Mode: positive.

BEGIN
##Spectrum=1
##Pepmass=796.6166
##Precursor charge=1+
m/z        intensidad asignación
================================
794.586    12
793.485    30
761.304    13
758.178    17
756.984    16
693.978    19
629.152    13
567.025    15
554.422    14         C28H61NO7P+
315.122    15
313.329    13
304.976    17
270.056    12
264.991    12
242.847    15
206.023    13
195.005    16         C5H8O6P+
184.072    100
END
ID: [M+H]+ of PC O-38:4, C46H86NO7P (rule-based lipid annotation). Observed at 10.2 min.

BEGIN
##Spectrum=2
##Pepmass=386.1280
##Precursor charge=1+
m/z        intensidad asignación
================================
386.129    38         precursor
294.066    6          C11H12N5O3S+
293.070    9
245.102    12         C12H13N4O2+
233.126    6
232.123    7
231.125    51         C12H15N4O+
230.116    57
229.110    100
216.107    5
215.091    8          C14H15S+
202.095    14         C6H12N5O3+
197.082    6          C11H9N4+
190.102    5
172.056    5
156.014    9
153.077    8          C6H9N4O+
125.059    5          C7H9O2+
END
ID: C18H20N5O3S+; most likely C18H19N5O3S as [M+H]+. No structure assigned. Likely class: Benzene and substituted derivatives. Observed at 5.0 min.
Chance of each structure for C18H19N5O3S [M+H]+: 0.11 Nc1ccc(S(=O)(=O)Nc2nc3ccccc3nc2N2CCOCC2)cc1; 0.89 other

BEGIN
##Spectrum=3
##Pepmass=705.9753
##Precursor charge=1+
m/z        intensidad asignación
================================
695.948    13
685.984    9
645.050    12
644.202    11
644.014    100
622.027    17         C19H21KNO20+
616.994    9          C19H18FO18S2+
602.029    25
552.730    16
530.656    9
517.948    9
516.754    13
512.965    9
477.778    11
375.949    9
346.948    11
260.135    8
184.076    16
END
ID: Ion C19H22FKNO20S2+; neutral C19H22FNO20S2, RDBE 9; structure open. Observed at 3.9 min.

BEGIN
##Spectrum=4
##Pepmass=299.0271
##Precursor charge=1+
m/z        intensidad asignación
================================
299.027    20         precursor
284.034    12
259.019    8
238.062    13
203.868    14
185.994    10
184.010    90
177.990    16
160.913    13
148.052    100
138.055    23         C7H8NO2+
137.046    39         C5H5N4O+
136.040    60         C7H6NO2+
120.045    74         C7H6NO+
116.029    22
108.045    12         C6H6NO+
END
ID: C10H11N4O3S2+; most likely C10H10N4O3S2 as [M+H]+. No structure assigned. Likely class: Benzene and substituted derivatives. Observed at 2.9 min.
Chance of each structure for C10H10N4O3S2 [M+H]+: 0.22 Cc1nnc(NS(=O)(=O)c2ccc(NC=O)cc2)s1 (in silico); 0.78 other

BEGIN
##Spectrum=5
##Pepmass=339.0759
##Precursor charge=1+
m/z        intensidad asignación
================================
339.073    18         precursor
273.098    24         C13H13N4O3+
259.975    12
258.083    20
219.022    11         C10H7N2O2S+
188.843    11
188.084    10
184.006    48         C7H6NO3S+
156.078    92
156.015    14
155.071    78         C8H11O3+
154.062    100        C6H8N3O2+
148.047    22
141.051    13         C2H9N2O5+
136.041    31
125.061    11         C7H9O2+
108.047    16         C3H10NOS+
100.060    14
END
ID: C13H15N4O5S+; most likely C13H14N4O5S as [M+H]+. No structure assigned. Likely class: Benzene and substituted derivatives. Observed at 3.6 min.
Chance of each structure for C13H14N4O5S [M+H]+: 0.49 COc1cc(NS(=O)(=O)c2ccc(NC=O)cc2)nc(OC)n1; 0.06 COc1cc(OC)nc(NS(=O)(=O)c2ccc(NC=O)cc2)n1 (in silico); 0.45 other

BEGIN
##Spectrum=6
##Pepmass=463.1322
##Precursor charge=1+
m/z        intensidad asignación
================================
355.068    14
300.066    15
299.063    75
286.011    8
285.015    12
282.058    8
281.056    22
267.008    10
228.030    6
226.044    14
225.043    100
224.061    8
223.062    52         C9H13F2O2S+
209.034    10
207.031    20
171.119    6
167.055    13         C6H12FO2S+
149.049    11
END
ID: Ion formula C23H22F3N2O3S+; adduct and structure open. Observed at 7.2 min.

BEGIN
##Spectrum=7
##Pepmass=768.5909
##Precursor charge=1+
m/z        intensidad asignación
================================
765.475    8
601.051    10
570.958    10
451.194    8
438.282    9
369.340    8
341.271    8          C20H37O4+
336.717    13
293.211    12         C18H29O3+
289.148    10
285.042    12
268.814    8
227.127    9          C12H19O4+
198.976    13
195.007    11
190.908    18
185.078    10
184.073    100        C5H15NO4P+
END
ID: ether phosphatidylcholine; PC O-36:4; C44H82NO7P; [M+H]+. Only the total of carbons and double bonds is known. Observed at 9.3 min.

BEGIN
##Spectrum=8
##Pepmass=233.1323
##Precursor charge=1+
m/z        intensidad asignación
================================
233.133    100        precursor
231.115    17
219.113    20
218.108    87
217.102    51         C17H13+
206.103    16
205.102    71         C16H13+
204.094    51
203.083    57
192.093    35
191.086    97         C15H11+
179.083    10
178.077    36
155.088    26
141.071    11         C11H9+
129.067    16
117.070    23         C9H9+
105.070    21         C8H9+
END
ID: Ion formula C18H17+; adduct and structure open. Likely class: Dibenzocycloheptenes. Observed at 4.3 min.

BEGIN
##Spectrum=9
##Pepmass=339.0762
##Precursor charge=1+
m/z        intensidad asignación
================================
339.077    54         precursor
331.210    13
273.094    21
245.066    10         C11H9N4O3+
218.022    48         C6H8N3O4S+
201.060    24         C9H13O3S+
184.008    13         C7H6NO3S+
163.063    11
157.078    15
156.077    100        C6H10N3O2+
155.069    55
154.063    98
148.053    12
127.048    13
126.063    15
125.058    17
120.044    38         C7H6NO+
97.044     13
END
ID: C13H15N4O5S+; most likely C13H14N4O5S as [M+H]+. No structure assigned. Likely class: Benzene and substituted derivatives. Observed at 3.6 min.
Chance of each structure for C13H14N4O5S [M+H]+: 0.30 COc1cc(NS(=O)(=O)c2ccc(NC=O)cc2)nc(OC)n1; 0.10 COc1cc(OC)nc(NS(=O)(=O)c2ccc(NC=O)cc2)n1 (in silico); 0.60 other

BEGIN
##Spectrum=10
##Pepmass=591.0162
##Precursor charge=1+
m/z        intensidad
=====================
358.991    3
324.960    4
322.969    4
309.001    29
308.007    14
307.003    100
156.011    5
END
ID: Ion formula C20H18Cl2N8NaO4S2+; adduct and structure open. Likely class: Benzene and substituted derivatives. Observed at 2.9 min.

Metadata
Instrument: maXis
Study design: Oculina patagonica corals and the pathogens Vibrio mediterranei and Vibrio coralliilyticus were studied alone and together, in petri-dish cultures and in coral experiments at 20 and 28 °C. Corals were uninfected, infected, or exposed to vibrios enclosed in dialysis membranes. The aim was to see how Vibrio competition changes coral metabolomes.
This injection: material: sulfamethazine, sulfamethizole, sulfachloropyridazine, sulfadimethoxine, amitriptyline, coumarin-314; method: C18 reversed phase, ESI positive, maXis Q-TOF; run type: standard
Study: Metabolomes from O. patagonica - V. mediterranei - V. coralliilyticus co-cultures
Tags: Coral, vibrio, Coral bleaching
Repository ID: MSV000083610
